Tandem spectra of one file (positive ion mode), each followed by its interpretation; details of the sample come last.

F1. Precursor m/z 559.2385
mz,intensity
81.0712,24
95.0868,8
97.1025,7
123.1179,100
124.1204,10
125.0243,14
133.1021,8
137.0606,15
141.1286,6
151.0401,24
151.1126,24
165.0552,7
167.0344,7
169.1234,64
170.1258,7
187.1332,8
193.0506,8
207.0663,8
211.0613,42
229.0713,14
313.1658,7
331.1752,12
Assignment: Likely formula C26H38O13 ([M+H]+, ion C26H39O13+). Estimated probability 0.95. RT 266 s.
Annotated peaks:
81.0712 C6H9+
95.0868 C7H11+
97.1025 C7H13+
123.1179 C9H15+
125.0243 C6H5O3+
133.1021 C10H13+
137.0606 C8H9O2+
141.1286 C9H17O+
151.0401 C8H7O3+
151.1126 C10H15O+
165.0552 C9H9O3+
167.0344 C8H7O4+
169.1234 C10H17O2+
187.1332 C10H19O3+
193.0506 C10H9O4+
207.0663 C11H11O4+
211.0613 C10H11O5+
229.0713 C10H13O6+
313.1658 C16H25O6+

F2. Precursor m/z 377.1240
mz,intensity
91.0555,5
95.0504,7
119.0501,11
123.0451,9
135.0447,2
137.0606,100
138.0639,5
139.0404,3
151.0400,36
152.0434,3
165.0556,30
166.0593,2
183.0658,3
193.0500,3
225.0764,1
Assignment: Composition C19H21O8+; not identified further. Estimated probability 1.00. RT 266 s.
Structure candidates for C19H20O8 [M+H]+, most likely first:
CC=C1C(=O)OC=C(C(=O)OC)C1CC(=O)OCCc1ccc(O)c(O)c1 (0.27)
not listed (0.73)
Annotated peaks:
91.0555 C7H7+
95.0504 C6H7O+
119.0501 C8H7O+
123.0451 C7H7O2+
137.0606 C8H9O2+
151.0400 C8H7O3+
165.0556 C9H9O3+

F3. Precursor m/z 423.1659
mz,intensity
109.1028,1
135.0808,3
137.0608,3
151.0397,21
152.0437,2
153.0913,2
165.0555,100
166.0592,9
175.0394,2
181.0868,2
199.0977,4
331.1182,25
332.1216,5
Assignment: Composition C21H27O9+; not identified further. Class: Prenol lipids. Estimated probability 0.94. RT 268 s.
Annotated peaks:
151.0397 C8H7O3+
165.0555 C9H9O3+
331.1182 C18H19O6+ (loss of C3H8O3)

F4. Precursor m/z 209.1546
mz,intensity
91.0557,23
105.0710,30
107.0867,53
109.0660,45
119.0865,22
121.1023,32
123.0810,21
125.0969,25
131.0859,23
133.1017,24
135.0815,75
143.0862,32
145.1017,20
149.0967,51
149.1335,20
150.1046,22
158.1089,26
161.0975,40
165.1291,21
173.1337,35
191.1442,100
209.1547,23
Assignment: Composition C13H21O2+; not identified further. Estimated probability 1.00. RT 275 s.
Annotated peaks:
91.0557 C7H7+ (loss of C6H14O2)
105.0710 C8H9+ (loss of C5H12O2)
107.0867 C8H11+ (loss of C5H10O2)
109.0660 C7H9O+ (loss of C6H12O)
119.0865 C9H11+ (loss of C4H10O2)
121.1023 C9H13+ (loss of C4H8O2)
123.0810 C8H11O+ (loss of C5H10O)
125.0969 C8H13O+ (loss of C5H8O)
131.0859 C10H11+ (loss of C3H10O2)
133.1017 C10H13+ (loss of C3H8O2)
135.0815 C9H11O+ (loss of C4H10O)
143.0862 C11H11+ (loss of C2H10O2)
145.1017 C11H13+ (loss of C2H8O2)
149.0967 C10H13O+ (loss of C3H8O)
149.1335 C11H17+ (loss of C2H4O2)
150.1046 C10H14O+•
161.0975 C11H13O+ (loss of C2H8O)
165.1291 C11H17O+ (loss of C2H4O)
173.1337 C13H17+ (loss of 2 H2O)
191.1442 C13H19O+ (loss of H2O)
209.1547 precursor

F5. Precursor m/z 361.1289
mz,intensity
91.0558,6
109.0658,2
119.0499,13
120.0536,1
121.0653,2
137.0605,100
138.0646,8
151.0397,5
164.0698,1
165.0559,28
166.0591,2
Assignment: Composition C19H21O7+; not identified further. Estimated probability 0.99. RT 285 s.
Structure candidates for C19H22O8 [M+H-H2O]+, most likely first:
Oleuropein aglycone, CC=C1C(O)OC=C(C(=O)OC)C1CC(=O)OCCc1ccc(O)c(O)c1 (0.30)
2-(3,4-Dihydroxyphenylethyl)-6-epi-elenaiate, COC(=O)C1=COC(C)C(C=O)C1CC(=O)OCCc1ccc(O)c(O)c1 (0.06)
COC(=O)CC1C(C(=O)OCCc2ccc(O)c(O)c2)=COC(C)C1C=O (0.05)
oleuropein (aldehyde form), CC(=O)OC1=COC(C)C(C=O)C1CC(=O)OCCc1ccc(O)c(O)c1 (0.04)
not listed (0.55)
Annotated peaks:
91.0558 C7H7+
119.0499 C8H7O+
137.0605 C8H9O2+
151.0397 C8H7O3+
165.0559 C9H9O3+ (loss of C10H12O4)

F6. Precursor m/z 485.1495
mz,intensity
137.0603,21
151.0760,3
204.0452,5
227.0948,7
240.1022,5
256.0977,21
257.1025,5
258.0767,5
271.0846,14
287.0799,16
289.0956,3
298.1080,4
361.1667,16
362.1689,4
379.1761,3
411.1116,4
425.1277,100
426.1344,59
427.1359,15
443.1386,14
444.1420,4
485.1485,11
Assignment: No annotation. RT 289 s.

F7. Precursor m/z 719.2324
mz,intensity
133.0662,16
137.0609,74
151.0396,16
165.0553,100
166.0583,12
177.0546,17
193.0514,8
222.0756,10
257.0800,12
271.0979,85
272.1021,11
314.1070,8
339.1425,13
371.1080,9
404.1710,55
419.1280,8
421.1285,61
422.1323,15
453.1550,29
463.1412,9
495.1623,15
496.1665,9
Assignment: Not annotated. RT 290 s.

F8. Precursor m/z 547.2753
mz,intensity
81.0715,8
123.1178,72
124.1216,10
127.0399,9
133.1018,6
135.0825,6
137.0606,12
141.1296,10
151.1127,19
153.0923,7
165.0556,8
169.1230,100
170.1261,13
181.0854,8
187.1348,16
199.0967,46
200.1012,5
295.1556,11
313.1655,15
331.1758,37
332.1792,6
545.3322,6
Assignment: Likely formula C26H42O12 ([M+H]+, ion C26H43O12+). Estimated probability 0.91. RT 291 s.
Annotated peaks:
123.1178 C9H15+
127.0399 C6H7O3+
133.1018 C10H13+
137.0606 C8H9O2+
151.1127 C10H15O+
153.0923 C9H13O2+
165.0556 C9H9O3+
169.1230 C10H17O2+
187.1348 C10H19O3+
295.1556 C16H23O5+
313.1655 C16H25O6+
331.1758 C16H27O7+

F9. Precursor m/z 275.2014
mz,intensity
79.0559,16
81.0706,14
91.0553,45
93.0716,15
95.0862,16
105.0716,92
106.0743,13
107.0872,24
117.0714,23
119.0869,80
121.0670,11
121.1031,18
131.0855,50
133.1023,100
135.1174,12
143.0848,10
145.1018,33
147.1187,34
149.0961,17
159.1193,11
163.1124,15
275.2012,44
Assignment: Composition C18H27O2+; not identified further. Class: Fatty Acyls. Estimated probability 1.00. RT 298 s.
Annotated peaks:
81.0706 C6H9+ (loss of C12H18O2)
91.0553 C7H7+ (loss of C11H20O2)
95.0862 C7H11+ (loss of C11H16O2)
107.0872 C8H11+ (loss of C10H16O2)
117.0714 C9H9+ (loss of C9H18O2)
119.0869 C9H11+ (loss of C9H16O2)
131.0855 C10H11+ (loss of C8H16O2)
133.1023 C10H13+ (loss of C8H14O2)
135.1174 C10H15+ (loss of C8H12O2)
145.1018 C11H13+ (loss of C7H14O2)
147.1187 C11H15+ (loss of C7H12O2)
149.0961 C10H13O+ (loss of C8H14O)
163.1124 C11H15O+ (loss of C7H12O)
275.2012 precursor

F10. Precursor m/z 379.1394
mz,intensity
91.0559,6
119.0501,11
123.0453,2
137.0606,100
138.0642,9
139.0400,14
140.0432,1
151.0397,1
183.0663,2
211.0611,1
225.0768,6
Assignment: Likely formula C19H22O8 ([M+H]+, ion C19H23O8+). Class: Phenols. Estimated probability 0.91. RT 302 s.
Structure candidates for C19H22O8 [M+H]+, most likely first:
Oleuropein aglycone, CC=C1C(O)OC=C(C(=O)OC)C1CC(=O)OCCc1ccc(O)c(O)c1 (0.30)
2-(3,4-Dihydroxyphenylethyl)-6-epi-elenaiate, COC(=O)C1=COC(C)C(C=O)C1CC(=O)OCCc1ccc(O)c(O)c1 (0.27)
CC=C(C=O)C(CC(=O)OCCc1ccc(O)c(O)c1)C(C=O)C(=O)OC (0.03)
not listed (0.40)
Annotated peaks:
119.0501 C8H7O+
137.0606 C8H9O2+
139.0400 C7H7O3+
225.0768 C11H13O5+ (loss of C8H10O3)

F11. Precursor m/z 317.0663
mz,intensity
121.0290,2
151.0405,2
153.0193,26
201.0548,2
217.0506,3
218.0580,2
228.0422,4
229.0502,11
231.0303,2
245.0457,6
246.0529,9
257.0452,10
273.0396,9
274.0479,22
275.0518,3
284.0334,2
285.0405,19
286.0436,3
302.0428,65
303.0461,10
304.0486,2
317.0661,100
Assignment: Composition C16H13O7+; not identified further. Class: Flavonoids. Estimated probability 1.00. RT 302 s.
Annotated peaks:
153.0193 C7H5O4+ (loss of C9H8O3)
217.0506 C12H9O4+ (loss of C4H4O3)
229.0502 C13H9O4+ (loss of C3H4O3)
245.0457 C13H9O5+ (loss of C3H4O2)
246.0529 C13H10O5+•
257.0452 C14H9O5+ (loss of C2H4O2)
274.0479 C14H10O6+•
285.0405 C15H9O6+ (loss of CH4O)
302.0428 C15H10O7+•
317.0661 precursor

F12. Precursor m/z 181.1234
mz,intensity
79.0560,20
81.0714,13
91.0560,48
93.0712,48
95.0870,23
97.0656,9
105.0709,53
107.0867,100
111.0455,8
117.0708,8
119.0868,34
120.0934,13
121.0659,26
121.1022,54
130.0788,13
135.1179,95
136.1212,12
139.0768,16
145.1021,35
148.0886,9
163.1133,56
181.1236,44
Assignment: Formula C11H16O2, ion [M+H]+. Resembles Dihydroactinidiolide (C1CC(C)(C)C2=CC(=O)OC2(C)C1) but not peak for peak; possibly an isomer. Class: Benzofurans. RT 308 s.
Annotated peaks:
81.0714 C6H9+ (loss of C5H8O2)
93.0712 C7H9+ (loss of C4H8O2)
95.0870 C7H11+ (loss of C4H6O2)
97.0656 C6H9O+ (loss of C5H8O)
105.0709 C8H9+ (loss of C3H8O2)
107.0867 C8H11+ (loss of C3H6O2)
111.0455 C6H7O2+ (loss of C5H10)
117.0708 C9H9+ (loss of C2H8O2)
119.0868 C9H11+ (loss of C2H6O2)
120.0934 C9H12+•
121.0659 C8H9O+ (loss of C3H8O)
121.1022 C9H13+ (loss of C2H4O2)
130.0788 C10H10+•
135.1179 C10H15+ (loss of CH2O2)
139.0768 C8H11O2+ (loss of C3H6)
145.1021 C11H13+ (loss of 2 H2O)
163.1133 C11H15O+ (loss of H2O)
181.1236 precursor

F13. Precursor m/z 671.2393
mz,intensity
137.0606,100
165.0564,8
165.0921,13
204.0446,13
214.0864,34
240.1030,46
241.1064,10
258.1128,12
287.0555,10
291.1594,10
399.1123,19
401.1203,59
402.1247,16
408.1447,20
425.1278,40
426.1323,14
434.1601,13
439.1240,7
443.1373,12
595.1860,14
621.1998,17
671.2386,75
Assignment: No confident match or formula. RT 310 s.

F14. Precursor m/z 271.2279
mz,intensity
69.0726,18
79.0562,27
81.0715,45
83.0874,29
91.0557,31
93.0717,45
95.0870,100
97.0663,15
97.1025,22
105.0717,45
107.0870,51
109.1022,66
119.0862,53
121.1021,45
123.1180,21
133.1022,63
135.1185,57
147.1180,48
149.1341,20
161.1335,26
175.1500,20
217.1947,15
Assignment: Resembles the [M+H]+ spectrum of 11-deoxy Prostaglandin F1-beta (CCCCCC(O)C=CC1CCC(O)C1CCCCCCC(=O)O, m/z 341.2686); the precursor differs by -C4H6O. Formula C16H30O3, [M+H]+. The link is tentative. RT 318 s.
Annotated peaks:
91.0557 C7H7+ (loss of C9H24O3)
95.0870 C7H11+ (loss of C9H20O3)
97.1025 C7H13+ (loss of C9H18O3)
107.0870 C8H11+ (loss of C8H20O3)
109.1022 C8H13+ (loss of C8H18O3)
119.0862 C9H11+ (loss of C7H20O3)
121.1021 C9H13+ (loss of C7H18O3)
123.1180 C9H15+ (loss of C7H16O3)
133.1022 C10H13+ (loss of C6H18O3)
135.1185 C10H15+ (loss of C6H16O3)
147.1180 C11H15+ (loss of C5H16O3)
149.1341 C11H17+ (loss of C5H14O3)
175.1500 C13H19+ (loss of C3H12O3)

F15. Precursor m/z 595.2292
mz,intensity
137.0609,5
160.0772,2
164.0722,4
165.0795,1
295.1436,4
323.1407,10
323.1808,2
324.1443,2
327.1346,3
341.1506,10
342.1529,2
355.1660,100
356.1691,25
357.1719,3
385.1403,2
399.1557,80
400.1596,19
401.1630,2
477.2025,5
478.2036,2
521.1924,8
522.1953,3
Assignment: Ion C32H33F2N2O7+; neutral C32H32F2N2O7, RDBE 17; structure open. RT 321 s.
Annotated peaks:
341.1506 C19H21N2O4+
355.1660 C20H23N2O4+

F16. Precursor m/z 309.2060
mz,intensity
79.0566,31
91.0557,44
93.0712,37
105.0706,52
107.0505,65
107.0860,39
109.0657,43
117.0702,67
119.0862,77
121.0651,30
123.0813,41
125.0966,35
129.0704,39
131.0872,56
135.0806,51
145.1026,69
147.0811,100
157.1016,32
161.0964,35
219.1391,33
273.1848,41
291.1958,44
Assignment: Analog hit: FA 18:4+1O | CCC=CCC1C(=O)C=CC1CCCCCCCC(=O)O | [M+H-H2O]+ | delta +34.0055 | +H2O2. That gives C18H29O4+. Reads as two hydroxyls across a double bond. Treat the relationship as a lead only. RT 336 s.
Annotated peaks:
91.0557 C7H7+
93.0712 C7H9+
105.0706 C8H9+
107.0505 C7H7O+
107.0860 C8H11+
109.0657 C7H9O+
117.0702 C9H9+ (loss of C9H20O4)
119.0862 C9H11+ (loss of C9H18O4)
121.0651 C8H9O+ (loss of C10H20O3)
123.0813 C8H11O+ (loss of C10H18O3)
129.0704 C10H9+ (loss of C8H20O4)
131.0872 C10H11+ (loss of C8H18O4)
135.0806 C9H11O+ (loss of C9H18O3)
145.1026 C11H13+ (loss of C7H16O4)
147.0811 C10H11O+ (loss of C8H18O3)
157.1016 C12H13+ (loss of C6H16O4)
161.0964 C11H13O+ (loss of C7H16O3)
219.1391 C14H19O2+ (loss of C4H10O2)

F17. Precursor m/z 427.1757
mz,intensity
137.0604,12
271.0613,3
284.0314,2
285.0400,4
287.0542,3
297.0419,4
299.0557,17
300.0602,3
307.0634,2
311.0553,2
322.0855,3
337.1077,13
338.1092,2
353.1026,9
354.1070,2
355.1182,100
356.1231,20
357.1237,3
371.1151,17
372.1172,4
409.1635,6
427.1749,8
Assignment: Composition C24H27O7+; not identified further. Class: Benzopyrans. Estimated probability 0.91. RT 340 s.
Annotated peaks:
137.0604 C8H9O2+
285.0400 C15H9O6+ (loss of C9H18O)
299.0557 C16H11O6+ (loss of C8H16O)
337.1077 C20H17O5+ (loss of C4H10O2)
353.1026 C20H17O6+ (loss of C4H10O)
355.1182 C20H19O6+ (loss of C4H8O)
371.1151 C20H19O7+ (loss of C4H8)
427.1749 precursor

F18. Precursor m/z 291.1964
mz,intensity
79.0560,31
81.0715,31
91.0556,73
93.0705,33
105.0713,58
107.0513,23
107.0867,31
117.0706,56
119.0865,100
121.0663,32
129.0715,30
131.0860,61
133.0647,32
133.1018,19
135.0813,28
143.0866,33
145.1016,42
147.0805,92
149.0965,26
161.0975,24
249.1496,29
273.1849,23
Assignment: Composition C18H27O3+; not identified further. Estimated probability 1.00. RT 341 s.
Annotated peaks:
91.0556 C7H7+
93.0705 C7H9+ (loss of C11H18O3)
105.0713 C8H9+ (loss of C10H18O3)
107.0867 C8H11+ (loss of C10H16O3)
117.0706 C9H9+ (loss of C9H18O3)
119.0865 C9H11+ (loss of C9H16O3)
121.0663 C8H9O+ (loss of C10H18O2)
129.0715 C10H9+ (loss of C8H18O3)
131.0860 C10H11+ (loss of C8H16O3)
133.0647 C9H9O+ (loss of C9H18O2)
133.1018 C10H13+ (loss of C8H14O3)
135.0813 C9H11O+ (loss of C9H16O2)
143.0866 C11H11+ (loss of C7H16O3)
145.1016 C11H13+ (loss of C7H14O3)
147.0805 C10H11O+ (loss of C8H16O2)
149.0965 C10H13O+ (loss of C8H14O2)
161.0975 C11H13O+ (loss of C7H14O2)
249.1496 C15H21O3+ (loss of C3H6)

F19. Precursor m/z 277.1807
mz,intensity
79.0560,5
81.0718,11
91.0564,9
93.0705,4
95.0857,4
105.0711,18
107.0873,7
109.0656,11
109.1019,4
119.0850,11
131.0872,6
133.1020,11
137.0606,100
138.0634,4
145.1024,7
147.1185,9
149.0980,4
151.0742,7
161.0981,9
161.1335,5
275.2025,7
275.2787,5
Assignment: Composition C17H25O3+; not identified further. Estimated probability 1.00. RT 345 s.
Annotated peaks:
93.0705 C7H9+ (loss of C10H16O3)
95.0857 C7H11+ (loss of C10H14O3)
105.0711 C8H9+ (loss of C9H16O3)
109.0656 C7H9O+ (loss of C10H16O2)
109.1019 C8H13+ (loss of C9H12O3)
131.0872 C10H11+ (loss of C7H14O3)
133.1020 C10H13+ (loss of C7H12O3)
137.0606 C8H9O2+ (loss of C9H16O)
145.1024 C11H13+ (loss of C6H12O3)
147.1185 C11H15+ (loss of C6H10O3)
149.0980 C10H13O+ (loss of C7H12O2)
161.0981 C11H13O+ (loss of C6H12O2)
161.1335 C12H17+ (loss of C5H8O3)

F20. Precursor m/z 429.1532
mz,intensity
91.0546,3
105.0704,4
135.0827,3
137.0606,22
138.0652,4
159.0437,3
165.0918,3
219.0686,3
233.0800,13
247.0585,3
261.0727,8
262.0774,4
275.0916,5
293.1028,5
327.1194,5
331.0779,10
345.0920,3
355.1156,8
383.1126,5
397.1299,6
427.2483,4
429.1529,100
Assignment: Composition C21H26NaO8+; not identified further. Estimated probability 0.95. RT 359 s.
Annotated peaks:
91.0546 C7H7+
105.0704 C8H9+
137.0606 C8H9O2+
165.0918 C10H13O2+
233.0800 C11H14NaO4+ (loss of C10H12O4)
247.0585 C11H12NaO5+ (loss of C10H14O3)
275.0916 C13H16NaO5+ (loss of C8H10O3)
355.1156 C18H20NaO6+ (loss of C3H6O2)
383.1126 C19H20NaO7+ (loss of C2H6O)
397.1299 C20H22NaO7+ (loss of CH4O)
429.1529 precursor

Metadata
Source given for the study: food metagenome
MS platform: maXis
Preparation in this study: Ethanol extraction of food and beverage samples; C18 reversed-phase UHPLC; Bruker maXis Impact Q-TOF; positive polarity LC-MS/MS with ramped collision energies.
Extract: ethanol
Method: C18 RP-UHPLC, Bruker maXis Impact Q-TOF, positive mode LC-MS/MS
Material: food and beverage
Dataset: Global Foodomics dataset 3500
